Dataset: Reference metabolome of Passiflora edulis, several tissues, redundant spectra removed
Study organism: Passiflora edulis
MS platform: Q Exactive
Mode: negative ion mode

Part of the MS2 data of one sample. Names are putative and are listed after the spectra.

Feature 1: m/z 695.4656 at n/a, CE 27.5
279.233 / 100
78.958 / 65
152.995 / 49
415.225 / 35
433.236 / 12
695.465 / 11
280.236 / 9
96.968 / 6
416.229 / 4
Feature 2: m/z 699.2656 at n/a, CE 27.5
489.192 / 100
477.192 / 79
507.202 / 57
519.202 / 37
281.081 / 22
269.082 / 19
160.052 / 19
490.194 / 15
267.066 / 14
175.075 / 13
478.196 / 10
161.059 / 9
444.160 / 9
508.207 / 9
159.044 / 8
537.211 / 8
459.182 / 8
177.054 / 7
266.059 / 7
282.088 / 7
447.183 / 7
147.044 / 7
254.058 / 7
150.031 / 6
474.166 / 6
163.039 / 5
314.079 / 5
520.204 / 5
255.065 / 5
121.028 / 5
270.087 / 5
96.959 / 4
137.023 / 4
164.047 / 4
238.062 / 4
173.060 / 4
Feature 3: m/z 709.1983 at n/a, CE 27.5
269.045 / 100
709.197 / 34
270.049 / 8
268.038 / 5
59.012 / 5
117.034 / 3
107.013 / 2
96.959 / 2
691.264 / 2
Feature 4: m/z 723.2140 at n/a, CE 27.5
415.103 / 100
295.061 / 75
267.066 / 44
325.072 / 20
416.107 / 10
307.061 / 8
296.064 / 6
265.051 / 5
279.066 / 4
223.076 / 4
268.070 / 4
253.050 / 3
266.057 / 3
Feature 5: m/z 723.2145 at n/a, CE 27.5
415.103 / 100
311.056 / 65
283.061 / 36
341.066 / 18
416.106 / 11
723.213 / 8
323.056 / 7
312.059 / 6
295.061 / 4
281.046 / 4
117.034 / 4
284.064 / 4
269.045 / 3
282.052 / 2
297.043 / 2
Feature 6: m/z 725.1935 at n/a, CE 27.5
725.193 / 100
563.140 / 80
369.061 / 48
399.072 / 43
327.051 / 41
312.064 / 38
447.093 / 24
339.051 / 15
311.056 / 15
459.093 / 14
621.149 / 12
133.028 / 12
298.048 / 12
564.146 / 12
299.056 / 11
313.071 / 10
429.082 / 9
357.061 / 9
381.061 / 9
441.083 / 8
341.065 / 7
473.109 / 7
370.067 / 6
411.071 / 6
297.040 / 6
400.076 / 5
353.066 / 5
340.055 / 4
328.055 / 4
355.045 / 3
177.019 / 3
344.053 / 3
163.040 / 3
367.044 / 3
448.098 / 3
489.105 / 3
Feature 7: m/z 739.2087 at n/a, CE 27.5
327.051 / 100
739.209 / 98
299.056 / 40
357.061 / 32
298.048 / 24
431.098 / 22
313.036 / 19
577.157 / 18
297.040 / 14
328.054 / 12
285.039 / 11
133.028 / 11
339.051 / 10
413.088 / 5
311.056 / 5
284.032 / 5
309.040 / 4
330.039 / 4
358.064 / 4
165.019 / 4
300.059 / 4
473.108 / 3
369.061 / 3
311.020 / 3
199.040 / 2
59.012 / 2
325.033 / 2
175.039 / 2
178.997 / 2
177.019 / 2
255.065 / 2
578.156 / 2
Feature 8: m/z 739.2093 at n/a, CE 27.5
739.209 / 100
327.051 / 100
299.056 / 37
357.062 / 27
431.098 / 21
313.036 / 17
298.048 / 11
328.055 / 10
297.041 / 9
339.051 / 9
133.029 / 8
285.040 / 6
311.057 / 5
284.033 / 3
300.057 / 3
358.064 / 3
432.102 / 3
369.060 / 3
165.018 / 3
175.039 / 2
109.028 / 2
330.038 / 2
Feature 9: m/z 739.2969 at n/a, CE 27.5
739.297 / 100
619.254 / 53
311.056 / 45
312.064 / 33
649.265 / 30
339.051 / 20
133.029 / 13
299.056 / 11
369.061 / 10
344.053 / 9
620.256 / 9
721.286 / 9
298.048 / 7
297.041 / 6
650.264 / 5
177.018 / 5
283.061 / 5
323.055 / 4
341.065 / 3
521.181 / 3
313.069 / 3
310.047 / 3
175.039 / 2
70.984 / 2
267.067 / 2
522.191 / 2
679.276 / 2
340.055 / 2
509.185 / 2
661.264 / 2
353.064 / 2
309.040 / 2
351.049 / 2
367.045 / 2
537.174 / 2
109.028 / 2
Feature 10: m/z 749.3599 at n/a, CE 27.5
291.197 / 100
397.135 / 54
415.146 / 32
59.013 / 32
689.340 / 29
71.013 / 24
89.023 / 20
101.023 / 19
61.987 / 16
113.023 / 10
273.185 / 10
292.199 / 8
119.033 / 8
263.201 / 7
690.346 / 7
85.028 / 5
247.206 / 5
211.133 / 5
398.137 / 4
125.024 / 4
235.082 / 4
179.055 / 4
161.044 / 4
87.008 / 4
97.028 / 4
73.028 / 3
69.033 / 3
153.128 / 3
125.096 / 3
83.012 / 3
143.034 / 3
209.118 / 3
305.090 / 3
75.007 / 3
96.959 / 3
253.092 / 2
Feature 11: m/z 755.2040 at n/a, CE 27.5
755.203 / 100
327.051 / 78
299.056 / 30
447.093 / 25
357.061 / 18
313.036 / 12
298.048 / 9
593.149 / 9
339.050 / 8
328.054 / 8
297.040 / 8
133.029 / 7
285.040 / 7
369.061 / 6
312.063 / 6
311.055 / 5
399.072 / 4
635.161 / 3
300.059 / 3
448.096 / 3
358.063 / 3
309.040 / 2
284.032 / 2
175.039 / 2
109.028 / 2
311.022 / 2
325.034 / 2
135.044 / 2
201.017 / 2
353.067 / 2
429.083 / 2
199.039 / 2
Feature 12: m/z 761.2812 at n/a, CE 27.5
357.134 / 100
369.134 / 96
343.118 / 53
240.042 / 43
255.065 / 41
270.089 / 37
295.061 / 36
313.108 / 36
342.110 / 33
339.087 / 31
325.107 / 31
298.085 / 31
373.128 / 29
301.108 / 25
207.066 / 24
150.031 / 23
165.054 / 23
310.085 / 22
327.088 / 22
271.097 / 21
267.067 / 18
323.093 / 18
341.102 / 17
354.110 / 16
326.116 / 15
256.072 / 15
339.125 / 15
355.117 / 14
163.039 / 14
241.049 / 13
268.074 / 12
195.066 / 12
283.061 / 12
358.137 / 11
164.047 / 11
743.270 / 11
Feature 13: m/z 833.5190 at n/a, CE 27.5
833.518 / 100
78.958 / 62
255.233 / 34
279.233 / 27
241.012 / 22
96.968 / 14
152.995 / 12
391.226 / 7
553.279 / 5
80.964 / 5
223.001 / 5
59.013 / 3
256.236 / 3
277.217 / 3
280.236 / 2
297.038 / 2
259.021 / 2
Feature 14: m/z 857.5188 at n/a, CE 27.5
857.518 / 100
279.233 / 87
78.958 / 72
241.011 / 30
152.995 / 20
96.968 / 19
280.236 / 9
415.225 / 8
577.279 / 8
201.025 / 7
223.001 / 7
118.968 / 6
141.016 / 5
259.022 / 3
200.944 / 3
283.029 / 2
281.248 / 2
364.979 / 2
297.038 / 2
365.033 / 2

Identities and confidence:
1 (695.4656): PA 18:2_18:2, C39H69O8P, [M-H]-; phosphatidic acid by its class-specific fragments. Chain lengths come from the fragments; sn-positions and double-bond positions are open.
Annotated peaks: 279.233 = C18H31O2-; 415.225 = C21H36O6P-; 433.236 = C21H38O7P-; 695.465 = C39H68O8P- precursor
2 (699.2656): C36H43O14-; most likely C36H44O14 as [M-H]-. No structure assigned. Likely class: 2-arylbenzofuran flavonoids.
Annotated peaks: 267.066 = C16H11O4-; 269.082 = C16H13O4-; 447.183 = C27H27O6-; 459.182 = C28H27O6-; 477.192 = C28H29O7-; 489.192 = C29H29O7-; 507.202 = C29H31O8-
3 (709.1983): C32H37O18-; most likely C32H38O18 as [M-H]-. No structure assigned. Likely class: Flavonoids.
Possible structures for C32H38O18 [M-H]- (probability): CC1OC(OC2C(Oc3cc(O)c4c(=O)cc(-c5ccc(O)cc5)oc4c3)OC(COC3OCC(O)C(O)C3O)C(O)C2O)C(O)C(O)C1O (in silico) (0.09); CC1OC(OCC2OC(Oc3cc(O)c4c(=O)cc(-c5ccc(O)cc5)oc4c3)C(OC3OCC(O)C(O)C3O)C(O)C2O)C(O)C(O)C1O (in silico) (0.03); none of these (0.88)
Annotated peaks: 269.045 = C15H9O5-; 709.197 = C32H37O18- precursor
4 (723.2140): C33H39O18-; most likely C33H40O18 as [M-H]-. No structure assigned. Estimated probability 0.98.
Possible structures for C33H40O18 [M-H]- (probability): CC1OC(OCC2OC(Oc3cc4oc(-c5ccccc5)cc(=O)c4c(O)c3C3OC(CO)C(O)C(O)C3O)C(O)C(O)C2O)C(O)C(O)C1O (in silico) (0.13); none of these (0.87)
Annotated peaks: 265.051 = C16H9O4-; 267.066 = C16H11O4-; 279.066 = C17H11O4-; 295.061 = C17H11O5-; 307.061 = C18H11O5-; 325.072 = C18H13O6-; 415.103 = C21H19O9-
5 (723.2145): C33H39O18-; most likely C33H40O18 as [M-H]-. No structure assigned. Estimated probability 0.99.
Annotated peaks: 281.046 = C16H9O5-; 283.061 = C16H11O5-; 311.056 = C17H11O6-; 323.056 = C18H11O6-; 415.103 = C21H19O9-; 723.213 = C33H39O18- precursor
6 (725.1935): C32H37O19-; most likely C32H38O19 as [M-H]-. No structure assigned. Likely class: Flavonoids.
Annotated peaks: 297.040 = C16H9O6-; 299.056 = C16H11O6-; 311.056 = C17H11O6-; 312.064 = C17H12O6-•; 327.051 = C17H11O7-; 339.051 = C18H11O7-; 381.061 = C20H13O8-; 441.083 = C22H17O10-; 447.093 = C21H19O11-; 459.093 = C22H19O11-; 473.109 = C23H21O11-; 563.140 = C26H27O14-; 725.193 = C32H37O19- precursor
7 (739.2087): C33H39O19-; most likely C33H40O19 as [M-H]-. No structure assigned. Likely class: Flavonoids. Estimated probability 1.00.
Annotated peaks: 298.048 = C16H10O6-•; 309.040 = C17H9O6-; 311.056 = C17H11O6-; 313.036 = C16H9O7-; 327.051 = C17H11O7-; 339.051 = C18H11O7-; 413.088 = C21H17O9-; 577.157 = C27H29O14-; 739.209 = C33H39O19- precursor
8 (739.2093): C33H39O19-; most likely C33H40O19 as [M-H]-. No structure assigned. Likely class: Flavonoids.
Annotated peaks: 297.041 = C16H9O6-; 299.056 = C16H11O6-; 311.057 = C17H11O6-; 313.036 = C16H9O7-; 327.051 = C17H11O7-; 339.051 = C18H11O7-; 357.062 = C18H13O8-; 739.209 = C33H39O19- precursor
9 (739.2969): Formula only (level 4): C42H38F2N8O3, [M-H]-.
Annotated peaks: 521.181 = C31H23F2N4O2-; 522.191 = C33H26F2NO3-; 679.276 = C40H33F2N8O-; 721.286 = C42H35F2N8O2-; 739.297 = C42H37F2N8O3- precursor
10 (749.3599): The ion is C35H57O17-.
Annotated peaks: 247.206 = C17H27O-; 291.197 = C18H27O3-; 397.135 = C15H25O12-; 415.146 = C15H27O13-; 689.340 = C33H53O15-
11 (755.2040): C33H39O20-; most likely C33H40O20 as [M-H]-. No structure assigned. Likely class: Flavonoids. Estimated probability 0.95.
Annotated peaks: 285.040 = C15H9O6-; 297.040 = C16H9O6-; 298.048 = C16H10O6-•; 299.056 = C16H11O6-; 313.036 = C16H9O7-; 327.051 = C17H11O7-; 369.061 = C19H13O8-; 399.072 = C20H15O9-; 447.093 = C21H19O11-; 755.203 = C33H39O20- precursor
12 (761.2812): C41H45O14-; most likely C41H46O14 as [M-H]-. No structure assigned. Likely class: 2-arylbenzofuran flavonoids.
Annotated peaks: 164.047 = C9H8O3-•; 207.066 = C11H11O4-; 240.042 = C14H8O4-•; 267.067 = C16H11O4-; 268.074 = C16H12O4-•; 283.061 = C16H11O5-; 295.061 = C17H11O5-; 298.085 = C17H14O5-•; 310.085 = C18H14O5-•; 313.108 = C18H17O5-; 323.093 = C19H15O5-; 326.116 = C19H18O5-•; 327.088 = C18H15O6-; 339.125 = C20H19O5-; 357.134 = C20H21O6-; 369.134 = C21H21O6-
13 (833.5190): Fragments are those of a phosphatidylinositol. Mass fits PI 16:0_18:2, C43H79O13P, as [M-H]-. Chain lengths come from the fragments; sn-positions and double-bond positions are open.
Annotated peaks: 223.001 = C6H8O7P-; 241.012 = C6H10O8P-; 255.233 = C16H31O2-; 279.233 = C18H31O2-; 391.226 = C19H36O6P-; 553.279 = C25H46O11P-; 833.518 = C43H78O13P- precursor
14 (857.5188): [M-H]- of PI 18:2_18:2, C45H79O13P (rule-based lipid annotation).
Annotated peaks: 201.025 = C4H9O9-; 223.001 = C6H8O7P-; 241.011 = C6H10O8P-; 279.233 = C18H31O2-; 415.225 = C21H36O6P-; 577.279 = C27H46O11P-; 857.518 = C45H78O13P- precursor
